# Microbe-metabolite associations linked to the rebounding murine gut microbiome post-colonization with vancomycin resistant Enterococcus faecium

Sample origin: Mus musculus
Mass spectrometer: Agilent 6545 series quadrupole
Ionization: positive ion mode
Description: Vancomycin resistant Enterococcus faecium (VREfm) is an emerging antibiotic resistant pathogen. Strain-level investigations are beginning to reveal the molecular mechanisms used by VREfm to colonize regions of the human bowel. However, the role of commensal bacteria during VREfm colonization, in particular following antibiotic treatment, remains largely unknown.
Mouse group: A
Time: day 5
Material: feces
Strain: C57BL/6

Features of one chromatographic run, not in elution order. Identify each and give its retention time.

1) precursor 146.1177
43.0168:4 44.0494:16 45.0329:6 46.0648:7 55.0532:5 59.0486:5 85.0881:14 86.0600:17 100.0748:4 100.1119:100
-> Composition C7H16NO2+; not identified further. Likely class: Carboxylic acids and derivatives. Confidence 1.00. RT 10.34 min.
Annotated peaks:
- 44.0494 C2H6N+
- 45.0329 C2H5O+
- 46.0648 C2H8N+
- 55.0532 C4H7+
- 59.0486 C3H7O+
- 86.0600 C4H8NO+
- 100.1119 C6H14N+

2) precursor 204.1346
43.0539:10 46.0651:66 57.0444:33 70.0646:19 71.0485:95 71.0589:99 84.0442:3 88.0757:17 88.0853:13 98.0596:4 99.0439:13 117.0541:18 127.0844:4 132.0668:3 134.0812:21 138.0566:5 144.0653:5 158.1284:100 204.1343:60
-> Ion C8H18N3O3+, likely [M+H]+ of C8H17N3O3; structure open. Confidence 0.99. RT 13.16 min.
Annotated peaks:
- 43.0539 C3H7+
- 46.0651 C2H8N+
- 57.0444 C2H5N2+
- 70.0646 C4H8N+
- 71.0485 C4H7O+
- 88.0757 C4H10NO+
- 99.0439 C5H7O2+
- 117.0541 C5H9O3+
- 134.0812 C5H12NO3+
- 144.0653 C6H10NO3+
- 158.1284 C7H16N3O+
- 204.1343 precursor

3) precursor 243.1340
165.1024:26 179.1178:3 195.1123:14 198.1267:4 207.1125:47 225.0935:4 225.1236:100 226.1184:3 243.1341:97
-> Ion C11H19N2O4+, likely [M+H]+ of C11H18N2O4; structure open. Confidence 0.95. RT 9.29 min.
Annotated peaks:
- 165.1024 C9H13N2O+
- 195.1123 C10H15N2O2+
- 207.1125 C11H15N2O2+
- 225.1236 C11H17N2O3+
- 243.1341 precursor
Structure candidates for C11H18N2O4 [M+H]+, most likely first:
- Cc1nc(C)c(C(O)C(O)C(O)CO)nc1C (in silico), p=0.17
- Cc1c(CO)c(CO)c(CO)c(N)c1NCO, p=0.04
- something else, p=0.79

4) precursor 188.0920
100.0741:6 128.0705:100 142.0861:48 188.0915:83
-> Ion C8H14NO4+, likely [M+H]+ of C8H13NO4; structure open. Likely class: Carboxylic acids and derivatives. Confidence 0.99. RT 13.60 min.
Annotated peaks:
- 128.0705 C6H10NO2+
- 142.0861 C7H12NO2+
- 188.0915 precursor
Structure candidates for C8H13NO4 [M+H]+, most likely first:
- 1-(2-carboxyethyl)pyrrolidine-2-carboxylic acid, O=C(O)CCN1CCCC1C(=O)O, p=0.46
- something else, p=0.54

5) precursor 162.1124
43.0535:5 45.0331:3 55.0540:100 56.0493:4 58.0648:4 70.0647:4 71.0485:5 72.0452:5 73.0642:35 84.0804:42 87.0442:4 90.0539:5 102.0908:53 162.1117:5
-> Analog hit: beta-Homovaline | CC(C)C(N)CC(=O)O | [M+H]+ | delta +30.0106 | +CH2O. Ion C7H16NO3+, neutral C7H15NO3. The scaffold is a hypothesis. RT 14.43 min.
Annotated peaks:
- 43.0535 C3H7+
- 45.0331 C2H5O+
- 55.0540 C4H7+
- 56.0493 C3H6N+
- 58.0648 C3H8N+
- 71.0485 C4H7O+
- 72.0452 C3H6NO+
- 73.0642 C4H9O+
- 102.0908 C5H12NO+
- 162.1117 precursor

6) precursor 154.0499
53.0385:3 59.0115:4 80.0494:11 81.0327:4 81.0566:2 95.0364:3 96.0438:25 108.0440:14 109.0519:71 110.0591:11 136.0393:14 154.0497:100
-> Composition C7H8NO3+; not identified further. Confidence 1.00. RT 13.22 min.
Annotated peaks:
- 53.0385 C4H5+
- 80.0494 C5H6N+
- 81.0327 C5H5O+
- 96.0438 C5H6NO+
- 108.0440 C6H6NO+
- 109.0519 C6H7NO+•
- 110.0591 C6H8NO+
- 136.0393 C7H6NO2+
- 154.0497 precursor
Structure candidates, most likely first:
- 2-(3-hydroxypyridin-1-ium-1-yl)acetic acid, O=C(O)C[n+]1cccc(O)c1 as [M]+, p=0.07
- 2-(4-oxo-1-pyridinyl)acetic acid, O=C(O)Cn1ccc(=O)cc1 as [M+H]+, p=0.03
- something else, p=0.90

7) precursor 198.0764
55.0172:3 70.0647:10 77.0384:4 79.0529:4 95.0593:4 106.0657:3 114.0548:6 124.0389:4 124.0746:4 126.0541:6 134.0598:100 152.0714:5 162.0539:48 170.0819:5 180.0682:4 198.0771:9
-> Composition C9H12NO4+; not identified further. Confidence 0.99. RT 10.76 min.
Annotated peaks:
- 70.0647 C4H8N+
- 114.0548 C5H8NO2+
- 124.0389 C6H6NO2+
- 126.0541 C6H8NO2+
- 134.0598 C8H8NO+
- 162.0539 C9H8NO2+
- 198.0771 precursor

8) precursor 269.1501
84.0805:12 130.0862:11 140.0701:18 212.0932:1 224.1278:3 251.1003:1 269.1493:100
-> Ion C13H21N2O4+, likely [M+H]+ of C13H20N2O4; structure open. Likely class: Carboxylic acids and derivatives. Confidence 0.93. RT 14.33 min.
Annotated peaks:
- 84.0805 C5H10N+
- 130.0862 C6H12NO2+
- 140.0701 C7H10NO2+
- 224.1278 C12H18NO3+
- 269.1493 precursor

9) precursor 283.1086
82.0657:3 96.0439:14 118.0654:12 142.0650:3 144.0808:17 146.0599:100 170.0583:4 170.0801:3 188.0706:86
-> Composition C16H15N2O3+; not identified further. Confidence 0.94. RT 7.73 min.
Annotated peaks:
- 96.0439 C5H6NO+
- 118.0654 C8H8N+
- 144.0808 C10H10N+
- 146.0599 C9H8NO+
- 188.0706 C11H10NO2+
Structure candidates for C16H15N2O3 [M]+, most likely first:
- O=C(O)C(Cc1c[nH]c2ccccc12)[n+]1cccc(O)c1 (in silico), p=0.23
- something else, p=0.77

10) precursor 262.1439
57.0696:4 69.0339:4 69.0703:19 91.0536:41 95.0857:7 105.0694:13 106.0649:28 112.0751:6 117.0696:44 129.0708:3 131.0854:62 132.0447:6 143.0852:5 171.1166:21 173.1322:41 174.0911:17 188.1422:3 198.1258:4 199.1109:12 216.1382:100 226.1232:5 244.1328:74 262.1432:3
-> Ion C15H20NO3+, likely [M+H]+ of C15H19NO3; structure open. Confidence 0.92. RT 7.12 min.
Annotated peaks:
- 69.0339 C4H5O+
- 69.0703 C5H9+
- 91.0536 C7H7+
- 95.0857 C7H11+
- 105.0694 C8H9+
- 106.0649 C7H8N+
- 112.0751 C6H10NO+
- 117.0696 C9H9+
- 131.0854 C10H11+
- 132.0447 C8H6NO+
- 143.0852 C11H11+
- 171.1166 C13H15+
- 173.1322 C13H17+
- 174.0911 C11H12NO+
- 199.1109 C14H15O+
- 216.1382 C14H18NO+
- 244.1328 C15H18NO2+
- 262.1432 precursor
